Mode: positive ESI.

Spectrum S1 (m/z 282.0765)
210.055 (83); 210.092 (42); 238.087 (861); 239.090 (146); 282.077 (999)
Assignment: C16H12NO4+; most likely C16H11NO4 as [M+H]+. No structure assigned. Confidence 0.82. RT 33 s.
Fragment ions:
  282.077 precursor
  238.087 C15H12NO2+
  210.092 C14H12NO+
  210.055 C13H8NO2+

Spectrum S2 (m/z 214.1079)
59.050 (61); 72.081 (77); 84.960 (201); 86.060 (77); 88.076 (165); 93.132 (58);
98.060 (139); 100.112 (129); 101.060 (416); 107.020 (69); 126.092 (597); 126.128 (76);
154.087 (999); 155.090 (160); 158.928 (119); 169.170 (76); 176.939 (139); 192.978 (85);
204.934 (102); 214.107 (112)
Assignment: C10H16NO4+; most likely C10H15NO4 as [M+H]+. No structure assigned. Confidence 0.90. RT 115 s.
Fragment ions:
  214.107 precursor
  154.087 C8H12NO2+
  126.128 C8H16N+
  126.092 C7H12NO+
  101.060 C5H9O2+
  100.112 C6H14N+
  98.060 C5H8NO+
  88.076 C4H10NO+
  86.060 C4H8NO+
  72.081 C4H10N+
  59.050 C3H7O+

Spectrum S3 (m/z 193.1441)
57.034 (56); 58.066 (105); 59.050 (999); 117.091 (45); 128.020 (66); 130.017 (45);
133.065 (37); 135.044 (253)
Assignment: C9H21O4+; most likely C9H20O4 as [M+H]+. No structure assigned. Class: Organooxygen compounds. Confidence 0.97. RT 131 s.
Chance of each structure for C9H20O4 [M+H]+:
  2-[2-(2-hydroxypropoxy)propoxy]propan-1-ol, CC(O)COC(C)COC(C)CO, p=34%
  3-[3-(3-hydroxypropoxy)propoxy]propan-1-ol, OCCCOCCCOCCCO, p=28%
  1-[2-(2-hydroxypropoxy)propoxy]propan-2-ol, CC(O)COCC(C)OCC(C)O, p=5%
  none of these, p=33%
Fragment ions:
  117.091 C6H13O2+
  59.050 C3H7O+
  57.034 C3H5O+

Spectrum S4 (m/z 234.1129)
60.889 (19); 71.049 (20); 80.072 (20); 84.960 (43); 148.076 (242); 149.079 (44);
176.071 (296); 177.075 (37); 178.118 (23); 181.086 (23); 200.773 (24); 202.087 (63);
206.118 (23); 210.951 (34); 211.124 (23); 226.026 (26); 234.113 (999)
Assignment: The ion is C13H16NO3+. Confidence 1.00. RT 144 s.
Fragment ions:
  234.113 precursor
  206.118 C12H16NO2+
  202.087 C12H12NO2+
  181.086 C10H13O3+
  176.071 C10H10NO2+
  148.076 C9H10NO+
  71.049 C4H7O+

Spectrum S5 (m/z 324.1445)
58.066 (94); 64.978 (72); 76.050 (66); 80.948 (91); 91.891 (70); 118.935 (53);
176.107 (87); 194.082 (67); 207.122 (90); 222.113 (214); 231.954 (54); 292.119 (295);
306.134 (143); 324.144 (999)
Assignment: The ion is C16H22NO6+. Confidence 1.00. RT 159 s.
Fragment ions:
  324.144 precursor
  306.134 C16H20NO5+
  292.119 C15H18NO5+
  222.113 C12H16NO3+
  194.082 C10H12NO3+
  176.107 C11H14NO+
  58.066 C3H8N+

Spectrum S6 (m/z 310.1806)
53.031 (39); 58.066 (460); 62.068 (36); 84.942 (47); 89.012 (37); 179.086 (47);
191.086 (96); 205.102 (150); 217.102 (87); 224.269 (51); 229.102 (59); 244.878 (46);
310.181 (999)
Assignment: The ion is C20H24NO2+. Confidence 0.99. RT 182 s.
Fragment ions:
  310.181 precursor
  229.102 C18H13+
  217.102 C17H13+
  205.102 C16H13+
  191.086 C15H11+
  179.086 C14H11+
  58.066 C3H8N+

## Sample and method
Mass spectrometer: Q Exactive
Sample: run type: pooled QC
Data set: U19 T1000 Serum Untargeted Metabolomics
